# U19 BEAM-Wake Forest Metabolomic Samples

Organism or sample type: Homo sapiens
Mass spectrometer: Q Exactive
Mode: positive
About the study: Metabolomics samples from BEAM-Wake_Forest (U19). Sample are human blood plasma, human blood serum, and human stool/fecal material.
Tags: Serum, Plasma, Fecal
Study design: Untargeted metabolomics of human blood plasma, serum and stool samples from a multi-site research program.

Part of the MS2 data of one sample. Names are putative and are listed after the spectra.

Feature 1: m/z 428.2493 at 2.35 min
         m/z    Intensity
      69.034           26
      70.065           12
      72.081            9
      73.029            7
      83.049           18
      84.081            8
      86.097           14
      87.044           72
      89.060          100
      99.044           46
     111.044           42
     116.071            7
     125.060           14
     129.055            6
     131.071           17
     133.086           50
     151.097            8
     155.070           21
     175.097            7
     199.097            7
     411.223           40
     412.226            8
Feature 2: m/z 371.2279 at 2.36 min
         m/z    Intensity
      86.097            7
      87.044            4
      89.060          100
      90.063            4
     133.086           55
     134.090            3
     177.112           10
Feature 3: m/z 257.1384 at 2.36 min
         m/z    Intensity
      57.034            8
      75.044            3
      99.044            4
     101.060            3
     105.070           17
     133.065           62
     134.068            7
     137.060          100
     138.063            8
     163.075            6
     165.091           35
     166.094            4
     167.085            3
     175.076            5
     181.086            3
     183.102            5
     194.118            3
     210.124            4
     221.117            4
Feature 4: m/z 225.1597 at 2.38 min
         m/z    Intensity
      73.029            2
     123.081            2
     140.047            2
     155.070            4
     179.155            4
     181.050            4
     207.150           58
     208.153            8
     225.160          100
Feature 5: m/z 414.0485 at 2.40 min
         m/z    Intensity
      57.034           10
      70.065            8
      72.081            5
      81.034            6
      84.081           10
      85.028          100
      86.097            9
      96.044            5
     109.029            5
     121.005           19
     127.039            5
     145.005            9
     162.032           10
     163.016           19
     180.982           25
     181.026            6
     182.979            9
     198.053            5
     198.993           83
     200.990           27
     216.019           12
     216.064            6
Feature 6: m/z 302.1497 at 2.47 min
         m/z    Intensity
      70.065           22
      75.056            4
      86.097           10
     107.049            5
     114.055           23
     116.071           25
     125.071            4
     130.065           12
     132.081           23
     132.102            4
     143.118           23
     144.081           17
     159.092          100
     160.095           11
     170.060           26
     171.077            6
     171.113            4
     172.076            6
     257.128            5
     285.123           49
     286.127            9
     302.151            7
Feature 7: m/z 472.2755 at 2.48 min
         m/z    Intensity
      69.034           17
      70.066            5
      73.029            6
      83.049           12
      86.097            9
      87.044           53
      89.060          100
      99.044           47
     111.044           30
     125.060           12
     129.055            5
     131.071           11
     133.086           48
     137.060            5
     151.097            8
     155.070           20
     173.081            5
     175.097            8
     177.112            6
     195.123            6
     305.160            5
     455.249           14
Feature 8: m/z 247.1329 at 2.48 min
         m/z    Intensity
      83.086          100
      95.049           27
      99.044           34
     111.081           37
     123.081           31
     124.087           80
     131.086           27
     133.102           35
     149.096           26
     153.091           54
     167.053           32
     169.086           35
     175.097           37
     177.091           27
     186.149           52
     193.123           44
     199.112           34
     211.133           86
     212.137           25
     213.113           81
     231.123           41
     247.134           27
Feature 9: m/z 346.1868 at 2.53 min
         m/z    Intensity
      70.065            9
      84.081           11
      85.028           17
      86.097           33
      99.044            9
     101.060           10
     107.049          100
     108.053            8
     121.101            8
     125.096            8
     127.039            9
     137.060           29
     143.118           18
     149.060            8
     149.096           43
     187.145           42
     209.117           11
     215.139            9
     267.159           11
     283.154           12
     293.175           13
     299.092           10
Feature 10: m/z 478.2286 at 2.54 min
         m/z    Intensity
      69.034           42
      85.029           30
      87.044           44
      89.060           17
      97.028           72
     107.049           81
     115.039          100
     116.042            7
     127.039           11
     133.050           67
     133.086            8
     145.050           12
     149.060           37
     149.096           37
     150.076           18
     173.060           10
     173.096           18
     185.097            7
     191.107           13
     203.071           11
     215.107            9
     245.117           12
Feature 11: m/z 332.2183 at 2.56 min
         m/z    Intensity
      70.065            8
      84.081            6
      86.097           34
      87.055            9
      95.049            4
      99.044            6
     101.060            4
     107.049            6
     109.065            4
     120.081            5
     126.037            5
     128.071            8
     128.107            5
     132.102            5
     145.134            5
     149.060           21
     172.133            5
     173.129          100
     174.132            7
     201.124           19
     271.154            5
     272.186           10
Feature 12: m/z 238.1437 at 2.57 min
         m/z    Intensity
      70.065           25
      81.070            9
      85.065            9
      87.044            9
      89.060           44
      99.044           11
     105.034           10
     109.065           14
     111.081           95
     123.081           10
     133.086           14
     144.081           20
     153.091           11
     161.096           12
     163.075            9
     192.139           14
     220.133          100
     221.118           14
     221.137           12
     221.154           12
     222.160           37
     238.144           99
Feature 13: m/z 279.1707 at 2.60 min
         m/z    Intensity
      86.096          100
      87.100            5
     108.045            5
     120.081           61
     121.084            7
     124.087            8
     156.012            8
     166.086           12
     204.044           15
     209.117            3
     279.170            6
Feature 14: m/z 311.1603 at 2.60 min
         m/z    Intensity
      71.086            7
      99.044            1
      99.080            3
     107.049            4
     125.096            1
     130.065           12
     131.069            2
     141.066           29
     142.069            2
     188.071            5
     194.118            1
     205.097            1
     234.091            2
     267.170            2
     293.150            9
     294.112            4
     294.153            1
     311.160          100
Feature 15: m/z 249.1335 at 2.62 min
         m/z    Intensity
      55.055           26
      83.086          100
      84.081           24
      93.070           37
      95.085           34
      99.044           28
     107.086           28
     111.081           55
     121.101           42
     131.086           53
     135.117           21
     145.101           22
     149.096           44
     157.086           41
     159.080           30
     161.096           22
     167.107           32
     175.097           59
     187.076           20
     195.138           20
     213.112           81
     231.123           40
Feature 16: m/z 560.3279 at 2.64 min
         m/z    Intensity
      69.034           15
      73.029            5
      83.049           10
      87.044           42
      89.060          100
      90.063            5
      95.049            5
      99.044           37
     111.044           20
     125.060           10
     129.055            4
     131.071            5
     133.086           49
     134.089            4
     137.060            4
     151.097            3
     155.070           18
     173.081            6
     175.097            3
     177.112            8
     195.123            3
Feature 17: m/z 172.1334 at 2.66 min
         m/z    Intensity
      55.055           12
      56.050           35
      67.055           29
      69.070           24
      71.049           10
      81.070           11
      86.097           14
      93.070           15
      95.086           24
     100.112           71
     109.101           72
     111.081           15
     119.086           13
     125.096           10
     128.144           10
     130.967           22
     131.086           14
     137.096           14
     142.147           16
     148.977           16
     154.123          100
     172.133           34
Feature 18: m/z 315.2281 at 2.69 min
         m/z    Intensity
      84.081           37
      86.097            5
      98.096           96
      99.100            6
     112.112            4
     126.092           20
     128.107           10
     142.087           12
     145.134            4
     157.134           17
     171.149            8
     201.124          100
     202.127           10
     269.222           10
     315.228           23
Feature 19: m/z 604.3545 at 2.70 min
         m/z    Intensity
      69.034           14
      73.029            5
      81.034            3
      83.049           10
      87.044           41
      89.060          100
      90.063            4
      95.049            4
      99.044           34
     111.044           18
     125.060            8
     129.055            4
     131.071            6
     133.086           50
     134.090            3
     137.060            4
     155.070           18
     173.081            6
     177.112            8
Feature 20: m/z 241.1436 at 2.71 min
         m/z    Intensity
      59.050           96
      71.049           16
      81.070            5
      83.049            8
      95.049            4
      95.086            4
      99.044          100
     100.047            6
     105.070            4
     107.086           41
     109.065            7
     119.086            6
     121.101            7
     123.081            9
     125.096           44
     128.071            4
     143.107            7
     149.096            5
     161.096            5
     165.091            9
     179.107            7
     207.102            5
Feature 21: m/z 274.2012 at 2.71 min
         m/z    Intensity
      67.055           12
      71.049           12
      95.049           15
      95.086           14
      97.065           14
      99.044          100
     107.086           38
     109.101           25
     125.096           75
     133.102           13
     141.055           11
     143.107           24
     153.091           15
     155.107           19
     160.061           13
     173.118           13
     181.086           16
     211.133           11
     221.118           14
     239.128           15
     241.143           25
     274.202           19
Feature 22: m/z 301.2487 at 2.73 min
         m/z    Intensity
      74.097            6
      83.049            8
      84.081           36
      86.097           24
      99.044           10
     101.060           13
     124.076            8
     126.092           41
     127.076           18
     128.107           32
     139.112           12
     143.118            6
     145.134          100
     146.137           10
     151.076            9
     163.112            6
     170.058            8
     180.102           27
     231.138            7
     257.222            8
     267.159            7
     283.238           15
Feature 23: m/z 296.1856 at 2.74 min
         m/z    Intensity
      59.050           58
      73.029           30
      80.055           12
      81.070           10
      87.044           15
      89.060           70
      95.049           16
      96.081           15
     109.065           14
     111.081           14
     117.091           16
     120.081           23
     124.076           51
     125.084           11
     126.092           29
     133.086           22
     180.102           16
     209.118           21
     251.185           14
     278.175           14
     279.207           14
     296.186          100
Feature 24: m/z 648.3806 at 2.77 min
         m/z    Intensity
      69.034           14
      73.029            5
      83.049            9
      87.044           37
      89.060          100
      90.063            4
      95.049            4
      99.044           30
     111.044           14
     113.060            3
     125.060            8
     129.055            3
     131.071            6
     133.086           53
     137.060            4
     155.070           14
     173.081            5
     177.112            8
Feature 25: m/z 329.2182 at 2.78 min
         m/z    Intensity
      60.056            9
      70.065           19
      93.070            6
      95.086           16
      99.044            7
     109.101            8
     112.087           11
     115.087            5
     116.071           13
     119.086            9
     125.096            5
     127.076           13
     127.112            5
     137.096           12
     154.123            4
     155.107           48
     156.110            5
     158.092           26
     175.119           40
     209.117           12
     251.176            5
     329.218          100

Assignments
1 (428.2493): Peaks explained: 89.060 C4H9O2+, 87.044 C4H7O2+. The ion is C18H38NO10+. Confidence 0.94.
2 (371.2279): C16H34O9, seen as [M+H]+; assigned to Octaethylene glycol, OCCOCCOCCOCCOCCOCCOCCOCCO. Likely class: Organooxygen compounds.
Structure candidates for C16H34O9 [M+H]+, most likely first: Octaethylene glycol, OCCOCCOCCOCCOCCOCCOCCOCCO (0.91) | other (0.09)
3 (257.1384): Fragments: 165.091 C10H13O2+, 163.075 C10H11O2+, 137.060 C8H9O2+, 133.065 C9H9O+, 105.070 C8H9+, 57.034 C3H5O+. Likely formula C13H20O5 ([M+H]+, ion C13H21O5+). Confidence 0.98.
Structure candidates for C13H20O5 [M+H]+, most likely first: 2-[4-(3-Hydroxypropyl)-2-methoxyphenoxy]-1,3-propanediol, COc1cc(CCCO)ccc1OC(CO)CO (0.18) | other (0.82)
4 (225.1597): Fragments: 207.150 C12H19N2O+, 179.155 C11H19N2+. Likely formula C12H20N2O2 ([M+H]+, ion C12H21N2O2+). Confidence 0.98.
5 (414.0485): The ion is C12H23Cl3NO8+. Likely class: Organooxygen compounds.
6 (302.1497): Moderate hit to trp-pro, O=C(O)C1CCCN1C(=O)C(N)Cc1c[nH]c2ccccc12; C16H19N3O3 as [M+H]+. The formula is firmer than the structure. Class: Carboxylic acids and derivatives.
7 (472.2755): The ion is C20H42NO11+.
8 (247.1329): The ion is C15H19O3+.
9 (346.1868): Main product ions: 149.096 C10H13O+, 137.060 C8H9O2+, 107.049 C7H7O+, 85.028 C4H5O2+. The ion is C16H28NO7+. Confidence 1.00.
10 (478.2286): Peaks explained: 133.050 C5H9O4+, 115.039 C5H7O3+, 107.049 C7H7O+, 97.028 C5H5O2+, 87.044 C4H7O2+, 69.034 C4H5O+. The ion is C21H36NO11+. Likely class: Fatty Acyls. Confidence 1.00.
11 (332.2183): Likely formula C15H29N3O5 ([M+H]+, ion C15H30N3O5+). Likely class: Carboxylic acids and derivatives.
Structure candidates for C15H29N3O5 [M+H]+, most likely first: Ser-Ile-Ile, CCC(C)C(NC(=O)C(NC(=O)C(N)CO)C(C)CC)C(=O)O (0.16) | Ser-Ile-Leu, CCC(C)C(NC(=O)C(N)CO)C(=O)NC(CC(C)C)C(=O)O (0.10) | Ser-Leu-Leu, CC(C)CC(NC(=O)C(CC(C)C)NC(=O)C(N)CO)C(=O)O (0.04) | Ser-Leu-Ile, CCC(C)C(NC(=O)C(CC(C)C)NC(=O)C(N)CO)C(=O)O (0.04) | other (0.66)
12 (238.1437): Fragment formulas: 220.133 C13H18NO2+, 111.081 C7H11O+, 70.065 C4H8N+. The ion is C13H20NO3+. Confidence 0.98.
13 (279.1707): Assigned ions: 120.081 C8H10N+, 86.096 C5H12N+. Tentative: H-Leu-Phe-OH (C15H22N2O3, [M+H]+), CC(C)CC(N)C(=O)NC(Cc1ccccc1)C(=O)O, or a close isomer. (Organic acids and derivatives / Carboxylic acids and derivatives)
14 (311.1603): Peaks explained: 293.150 C15H21N2O4+, 141.066 C6H9N2O2+, 130.065 C9H8N+, 107.049 C7H7O+, 99.080 C6H11O+, 71.086 C5H11+. Formula C15H22N2O5 ([M+H]+), rings plus double bonds: 6. No structure assigned.
15 (249.1335): Assigned ions: 213.112 C11H17O4+, 175.097 C8H15O4+, 111.081 C7H11O+, 83.086 C6H11+. Ion C11H21O6+; neutral C11H20O6, RDBE 2; structure open.
16 (560.3279): Likely formula C24H46O13 ([M+NH4]+, ion C24H50NO13+).
17 (172.1334): The ion is C9H18NO2+.
18 (315.2281): Fragments: 201.124 C9H17N2O3+, 98.096 C6H12N+, 84.081 C5H10N+. Best ion formula, uncertain: C16H31N2O4+. Confidence 0.77.
19 (604.3545): Likely formula C26H50O14 ([M+NH4]+, ion C26H54NO14+).
20 (241.1436): The ion is C13H21O4+.
21 (274.2012): Peaks explained: 125.096 C8H13O+, 109.101 C8H13+, 107.086 C8H11+, 99.044 C5H7O2+. Likely formula C14H24O4 ([M+NH4]+, ion C14H28NO4+). Confidence 0.80.
22 (301.2487): Best ion formula, uncertain: C16H33N2O3+.
23 (296.1856): Peaks explained: 209.118 C12H17O3+, 126.092 C7H12NO+, 124.076 C7H10NO+, 120.081 C8H10N+, 73.029 C3H5O2+, 59.050 C3H7O+. The ion is C16H26NO4+. Confidence 0.98.
24 (648.3806): Fragments: 133.086 C6H13O3+, 89.060 C4H9O2+. Likely formula C28H54O15 ([M+NH4]+, ion C28H58NO15+). Confidence 0.95.
Structure candidates for C28H54O15 [M+NH4]+, most likely first: OCCOCCOCCOCCOCCOCCOC1COC2C(OCCOCCOCCOCCOCCO)COC12 (in silico) (0.14) | other (0.86)
25 (329.2182): Likely formula C15H28N4O4 ([M+H]+, ion C15H29N4O4+). Likely class: Carboxylic acids and derivatives.
